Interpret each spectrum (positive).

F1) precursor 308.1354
large:
194.081 [C10H12NO3+],212.092 [C10H14NO4+],272.113 [C12H18NO6+],290.123 [C12H20NO7+]
medium:
85.028 [C4H5O2+],86.060 [C4H8NO+],87.044 [C4H7O2+],98.060 [C5H8NO+],104.070 [C4H10NO2+],126.055 [C6H8NO2+],182.080 [C9H12NO3+],230.103 [C10H16NO5+]
small:
69.033 [C4H5O+],70.065 [C4H8N+],81.034,109.028 [C6H5O2+],116.071 [C5H10NO2+],125.048,128.070 [C6H10NO2+],166.085 [C9H12NO2+],176.071 [C10H10NO2+],308.134 [C12H22NO8+ (precursor)]
Assignment: Likely formula C12H21NO8 ([M+H]+, ion C12H22NO8+). tR 12.8 min.

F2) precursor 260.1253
large:
84.044 [C4H6NO+],86.060 [C4H8NO+],114.055 [C5H8NO2+],130.050 [C5H8NO3+]
medium:
101.070 [C4H9N2O+],132.065 [C5H10NO3+],147.076 [C5H11N2O3+],152.070 [C8H10NO2+],180.066 [C9H10NO3+]
small:
44.013,56.049,83.061,87.045,115.039 [C5H7O3+],129.066,131.083,197.093,198.076 [C9H12NO4+],242.103
Assignment: Likely formula C10H17N3O5 ([M+H]+, ion C10H18N3O5+). Class: Carboxylic acids and derivatives. tR 13.2 min.
Chance of each structure for C10H17N3O5 [M+H]+: 19% NC(=O)CCCC(=O)NC(CCC(N)=O)C(=O)O (in silico) | 81% something else

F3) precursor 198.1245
large:
41.038 [C3H5+],68.049 [C4H6N+],95.060 [C5H7N2+]
medium:
60.081 [C3H10N+]
small:
42.034 [C2H4N+],44.049,45.057,54.034 [C3H4N+],58.065 [C3H8N+],67.041,81.045,82.053,83.060,111.055
Assignment: Ion formula C9H16N3O2+; adduct and structure open. Class: Carboxylic acids and derivatives. tR 13.5 min.

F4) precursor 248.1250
large:
70.065 [C4H8N+],113.071 [C5H9N2O+],114.055 [C5H8NO2+],159.076 [C6H11N2O3+]
medium:
115.086 [C5H11N2O+]
small:
45.033 [C2H5O+],81.033,84.080,85.028,86.061,90.055 [C3H8NO2+],98.059 [C5H8NO+],114.100,116.070,152.070,185.093,213.085,230.100
Assignment: Likely formula C9H17N3O5 ([M+H]+, ion C9H18N3O5+). Class: Carboxylic acids and derivatives. tR 12.3 min.
Chance of each structure for C9H17N3O5 [M+H]+: 17% CC(O)C(=O)NC(CCCNC(N)=O)C(=O)O (in silico) | 4% CC(NC(CCCNC(N)=O)C(=O)O)C(=O)O | 79% something else

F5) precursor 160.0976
large:
70.065 [C4H8N+]
medium:
44.049 [C2H6N+],114.055,114.092 [C6H12NO+]
small:
41.038,42.033 [C2H4N+],55.054 [C4H7+],56.050 [C3H6N+],68.049 [C4H6N+],69.070 [C5H9+],86.060 [C4H8NO+],88.076,96.080 [C6H10N+],142.086,160.096 [C7H14NO3+ (precursor)]
Assignment: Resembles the [M+H]+ spectrum of 1-Methylpiperidine-2-carboxylic acid (CN1CCCCC1C(=O)O, m/z 144.1019); the precursor differs by +O. 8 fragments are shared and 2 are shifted. So [M+H]+ of C7H13NO3. The link is tentative. tR 13.5 min.

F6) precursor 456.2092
large:
276.144 [C12H22NO6+]
medium:
258.133 [C12H20NO5+],438.196 [C18H32NO11+]
small:
85.028,86.096,91.038,132.102 [C6H14NO2+],144.102 [C7H14NO2+],171.076,210.113 [C11H16NO3+],230.139,248.150,286.139,392.192,456.207 [C18H34NO12+ (precursor)]
Assignment: Likely formula C18H33NO12 ([M+H]+, ion C18H34NO12+). tR 13.7 min.
Chance of each structure for C18H33NO12 [M+H]+: 23% CC(C)CC(NCC1(O)OCC(O)C(OC2OC(CO)C(O)C(O)C2O)C1O)C(=O)O | 13% CC(C)CC(NCC1(O)OC(CO)C(OC2OC(CO)C(O)C(O)C2O)C1O)C(=O)O | 64% something else

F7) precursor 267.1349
large:
84.080 [C5H10N+],96.044 [C5H6NO+],130.086 [C6H12NO2+],267.134 [C13H19N2O4+ (precursor)]
medium:
60.044 [C2H6NO+],102.092 [C5H12NO+],126.091 [C7H12NO+]
small:
69.069,72.043 [C3H6NO+],74.024 [C2H4NO2+],85.063,86.096 [C5H12N+],98.985,110.096 [C7H12N+],121.065 [C8H9O+],128.106,150.055 [C8H8NO2+],154.086 [C8H12NO2+],172.097 [C8H14NO3+],180.102 [C10H14NO2+],223.977,225.121
Assignment: Likely formula C13H18N2O4 ([M+H]+, ion C13H19N2O4+). Class: Carboxylic acids and derivatives. tR 11.9 min.
Chance of each structure for C13H18N2O4 [M+H]+: 12% CC(=O)NC(CCCCn1ccc(=O)cc1)C(=O)O (in silico) | 3% CC(=O)NC(CCCC[n+]1cccc(O)c1)C(=O)[O-] (in silico) | 85% something else

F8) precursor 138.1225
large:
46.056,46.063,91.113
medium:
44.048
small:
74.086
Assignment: No annotation. tR 11.7 min.

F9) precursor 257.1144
large:
53.038 [C4H5+],80.049 [C5H6N+],82.065 [C5H8N+],108.044 [C6H6NO+]
medium:
81.057,109.052 [C6H7NO+•],125.071 [C6H9N2O+]
small:
43.018 [C2H3O+],45.033 [C2H5O+],54.034 [C3H4N+],55.017,66.046,68.049 [C4H6N+],69.032 [C4H5O+],94.064,96.045 [C5H6NO+],111.055 [C5H7N2O+],124.074,126.080,149.025,152.070 [C8H10NO2+],162.054 [C9H8NO2+]
Assignment: Ion formula C11H17N2O5+; adduct and structure open. tR 9.3 min.
Chance of each structure for C11H16N2O5 [M+H]+: 48% 1-(beta-Ribofuranosyl)-1,4-dihydronicotinamide, NC(=O)C1=CN(C2OC(CO)C(O)C2O)C=CC1 | 52% something else

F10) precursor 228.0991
large:
110.071 [C5H8N3+]
medium:
156.076 [C6H10N3O2+],182.092 [C8H12N3O2+]
small:
83.060,95.060 [C5H7N2+],111.056
Assignment: Likely formula C9H13N3O4 ([M+H]+, ion C9H14N3O4+). Class: Carboxylic acids and derivatives. tR 11.4 min.

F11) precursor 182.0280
large:
136.021 [C7H6NS+],182.027 [C8H8NO2S+ (precursor)]
medium:
137.029 [C7H7NS+•]
small:
43.018 [C2H3O+],45.033 [C2H5O+],78.033 [C5H4N+],87.043,96.044 [C5H6NO+],110.060,110.070,111.013,112.021 [C5H6NS+],120.045,138.037 [C7H8NS+],138.053,154.031 [C7H8NOS+],164.017 [C8H6NOS+]
Assignment: Ion formula C8H8NO2S+; adduct and structure open. tR 11.5 min.
Chance of each structure for C8H7NO2S [M+H]+: 8% [1,3]thiazolo[3,2-a]pyridine-8a-carboxylic acid, O=C(O)C12C=CC=CN1C=CS2 | 5% O=C(O)C1CSc2ncccc21 (in silico) | 4% O=C([O-])C1CSc2cccc[n+]21 (in silico) | 83% something else

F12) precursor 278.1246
large:
260.113 [C11H18NO6+]
medium:
242.102 [C11H16NO5+],278.123 [C11H20NO7+ (precursor)]
small:
116.069,128.070 [C6H10NO2+],232.118 [C10H18NO5+]
Assignment: Likely formula C11H19NO7 ([M+H]+, ion C11H20NO7+). Class: Carboxylic acids and derivatives. tR 14.0 min.
Chance of each structure for C11H19NO7 [M+H]+: 27% N-(1-Deoxy-1-fructosyl)proline, O=C(O)C1CCCN1CC1(O)OC(CO)C(O)C1O | 16% O=C(O)C1CCCN1CC1(O)OCC(O)C(O)C1O | 4% O=C(OCC1OC(O)C(O)C(O)C1O)C1CCCN1 | 4% O=CC(O)C(O)C(O)C(O)CN1CCCC1C(=O)O (in silico) | 49% something else

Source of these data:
Organism: Mus musculus
Mass spectrometer: Agilent 6545 series quadrupole
Material: feces
Strain: C57BL/6
Time: day 9
Mouse group: A
Title: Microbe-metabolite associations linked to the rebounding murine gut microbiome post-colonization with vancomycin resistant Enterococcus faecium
